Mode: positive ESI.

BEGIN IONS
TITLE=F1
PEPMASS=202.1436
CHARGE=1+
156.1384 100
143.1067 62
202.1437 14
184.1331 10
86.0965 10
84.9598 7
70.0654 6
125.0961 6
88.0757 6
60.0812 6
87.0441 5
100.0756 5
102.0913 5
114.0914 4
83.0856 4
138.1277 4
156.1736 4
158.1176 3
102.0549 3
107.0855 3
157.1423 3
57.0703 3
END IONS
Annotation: Likely formula C10H19NO3 ([M+H]+, ion C10H20NO3+). tR 0.9 min.
Peak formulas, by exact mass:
  60.0812: C3H10N+ (loss of C7H10O3)
  70.0654: C4H8N+ (loss of C6H12O3)
  83.0856: C6H11+ (loss of C4H9NO3)
  86.0965: C5H12N+ (loss of C5H8O3)
  87.0441: C4H7O2+ (loss of C6H13NO)
  88.0757: C4H10NO+ (loss of C6H10O2)
  100.0756: C5H10NO+ (loss of C5H10O2)
  102.0913: C5H12NO+ (loss of C5H8O2)
  114.0914: C6H12NO+ (loss of C4H8O2)
  125.0961: C8H13O+ (loss of C2H7NO2)
  143.1067: C8H15O2+ (loss of C2H5NO)
  156.1384: C9H18NO+ (loss of CH2O2)
  184.1331: C10H18NO2+ (loss of H2O)
  202.1437: precursor

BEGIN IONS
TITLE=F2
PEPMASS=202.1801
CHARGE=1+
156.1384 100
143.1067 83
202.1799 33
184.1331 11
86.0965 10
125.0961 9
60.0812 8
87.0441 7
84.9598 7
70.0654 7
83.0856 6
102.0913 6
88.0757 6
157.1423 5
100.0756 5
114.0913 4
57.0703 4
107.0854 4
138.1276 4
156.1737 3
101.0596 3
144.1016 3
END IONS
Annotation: Ion formula C11H24NO2+; adduct and structure open. tR 1.0 min.
Peak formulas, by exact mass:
  57.0703: C4H9+ (loss of C7H15NO2)
  60.0812: C3H10N+ (loss of C8H14O2)
  70.0654: C4H8N+ (loss of C7H16O2)
  83.0856: C6H11+ (loss of C5H13NO2)
  86.0965: C5H12N+ (loss of C6H12O2)
  87.0441: C4H7O2+ (loss of C7H17N)
  88.0757: C4H10NO+ (loss of C7H14O)
  100.0756: C5H10NO+ (loss of C6H14O)
  102.0913: C5H12NO+ (loss of C6H12O)
  114.0913: C6H12NO+ (loss of C5H12O)
  125.0961: C8H13O+ (loss of C3H11NO)
  143.1067: C8H15O2+ (loss of C3H9N)
  156.1384: C9H18NO+ (loss of C2H6O)
  202.1799: precursor

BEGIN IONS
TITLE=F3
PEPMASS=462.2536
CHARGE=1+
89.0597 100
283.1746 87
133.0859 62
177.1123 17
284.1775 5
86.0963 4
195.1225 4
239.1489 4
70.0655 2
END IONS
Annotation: Likely formula C18H36O12 ([M+NH4]+, ion C18H40NO12+). Class: Organooxygen compounds. tR 1.0 min.
Peak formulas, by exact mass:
  89.0597: C4H9O2+
  177.1123: C8H17O4+
  283.1746: C12H27O7+ (loss of C6H13NO5)
Ranked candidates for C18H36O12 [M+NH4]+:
  OCCOCCOCCOCCOCCOCCOC1OC(CO)C(O)C(O)C1O (in silico) 20%
  not listed 80%

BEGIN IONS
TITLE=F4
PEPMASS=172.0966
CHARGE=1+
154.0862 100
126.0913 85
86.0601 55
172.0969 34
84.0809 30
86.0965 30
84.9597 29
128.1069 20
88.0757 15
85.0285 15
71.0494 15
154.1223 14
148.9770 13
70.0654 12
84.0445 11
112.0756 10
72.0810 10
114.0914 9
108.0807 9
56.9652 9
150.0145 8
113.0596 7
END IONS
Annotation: Likely formula C8H13NO3 ([M+H]+, ion C8H14NO3+). tR 1.0 min.
Peak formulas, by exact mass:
  70.0654: C4H8N+ (loss of C4H6O3)
  71.0494: C4H7O+ (loss of C4H7NO2)
  72.0810: C4H10N+ (loss of C4H4O3)
  84.0445: C4H6NO+ (loss of C4H8O2)
  84.0809: C5H10N+ (loss of C3H4O3)
  85.0285: C4H5O2+ (loss of C4H9NO)
  86.0601: C4H8NO+ (loss of C4H6O2)
  86.0965: C5H12N+ (loss of C3H2O3)
  88.0757: C4H10NO+ (loss of C4H4O2)
  108.0807: C7H10N+ (loss of CH2O2 + H2O)
  112.0756: C6H10NO+ (loss of C2H4O2)
  113.0596: C6H9O2+ (loss of C2H5NO)
  114.0914: C6H12NO+ (loss of C2H2O2)
  126.0913: C7H12NO+ (loss of CH2O2)
  128.1069: C7H14NO+ (loss of CO2)
  154.0862: C8H12NO2+ (loss of H2O)
  172.0969: precursor

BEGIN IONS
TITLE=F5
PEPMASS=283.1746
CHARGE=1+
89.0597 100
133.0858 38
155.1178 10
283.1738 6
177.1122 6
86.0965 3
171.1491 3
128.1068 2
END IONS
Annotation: Neutral formula C12H26O7 ([M+H]+); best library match Hexaethylene glycol, SMILES OCCOCCOCCOCCOCCOCCO. tR 1.1 min.
Peak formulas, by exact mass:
  89.0597: C4H9O2+ (loss of C8H18O5)
  177.1122: C8H17O4+ (loss of C4H10O3)
  283.1738: precursor

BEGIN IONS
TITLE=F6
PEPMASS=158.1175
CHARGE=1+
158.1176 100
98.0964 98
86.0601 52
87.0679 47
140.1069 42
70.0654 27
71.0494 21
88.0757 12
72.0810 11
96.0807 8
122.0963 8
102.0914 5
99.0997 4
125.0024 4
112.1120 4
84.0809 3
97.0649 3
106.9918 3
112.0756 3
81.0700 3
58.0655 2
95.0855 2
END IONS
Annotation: Likely formula C8H15NO2 ([M+H]+, ion C8H16NO2+). tR 1.1 min.
Peak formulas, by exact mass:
  70.0654: C4H8N+ (loss of C4H8O2)
  71.0494: C4H7O+ (loss of C4H9NO)
  72.0810: C4H10N+ (loss of C4H6O2)
  86.0601: C4H8NO+ (loss of C4H8O)
  88.0757: C4H10NO+ (loss of C4H6O)
  96.0807: C6H10N+ (loss of C2H6O2)
  98.0964: C6H12N+ (loss of C2H4O2)
  102.0914: C5H12NO+ (loss of C3H4O)
  122.0963: C8H12N+ (loss of 2 H2O)
  140.1069: C8H14NO+ (loss of H2O)
  158.1176: precursor

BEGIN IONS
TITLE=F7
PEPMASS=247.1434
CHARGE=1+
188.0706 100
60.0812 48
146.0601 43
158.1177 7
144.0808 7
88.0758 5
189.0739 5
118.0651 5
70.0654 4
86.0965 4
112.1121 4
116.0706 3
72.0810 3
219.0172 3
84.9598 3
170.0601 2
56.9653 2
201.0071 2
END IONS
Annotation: Putatively Hypaphorine (C14H18N2O2, [M+H]+): [N+](C)(C)(C)C(Cc1c[nH]c2ccccc12)C(=O)[O-]. tR 1.2 min.
Peak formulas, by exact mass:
  60.0812: C3H10N+ protonated trimethylamine
  118.0651: C8H8N+ (loss of C6H11NO2)
  144.0808: C10H10N+ (loss of C4H9NO2)
  146.0601: C9H8NO+ (loss of C5H11NO)
  170.0601: C11H8NO+ (loss of C3H11NO)
  188.0706: C11H10NO2+ (loss of C3H9N)

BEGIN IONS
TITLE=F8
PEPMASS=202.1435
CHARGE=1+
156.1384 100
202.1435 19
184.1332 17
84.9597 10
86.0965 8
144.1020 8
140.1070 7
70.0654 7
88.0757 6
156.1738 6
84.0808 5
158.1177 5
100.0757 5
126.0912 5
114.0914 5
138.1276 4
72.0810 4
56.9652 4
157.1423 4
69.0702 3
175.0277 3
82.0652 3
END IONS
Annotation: Likely formula C10H19NO3 ([M+H]+, ion C10H20NO3+). tR 1.4 min.
Peak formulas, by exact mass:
  70.0654: C4H8N+ (loss of C6H12O3)
  84.0808: C5H10N+ (loss of C5H10O3)
  86.0965: C5H12N+ (loss of C5H8O3)
  88.0757: C4H10NO+ (loss of C6H10O2)
  100.0757: C5H10NO+ (loss of C5H10O2)
  114.0914: C6H12NO+ (loss of C4H8O2)
  126.0912: C7H12NO+ (loss of C3H8O2)
  140.1070: C8H14NO+ (loss of C2H6O2)
  144.1020: C7H14NO2+ (loss of C3H6O)
  156.1384: C9H18NO+ (loss of CH2O2)
  158.1177: C8H16NO2+ (loss of C2H4O)
  184.1332: C10H18NO2+ (loss of H2O)
  202.1435: precursor

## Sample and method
Species: Homo sapiens
MS platform: Q Exactive
Study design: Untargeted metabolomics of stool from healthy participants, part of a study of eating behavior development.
Extract: ethanol-water (9:1)
Clinical group: healthy
Material: stool
Method: C18 RP-UHPLC, Q Exactive, positive mode
Data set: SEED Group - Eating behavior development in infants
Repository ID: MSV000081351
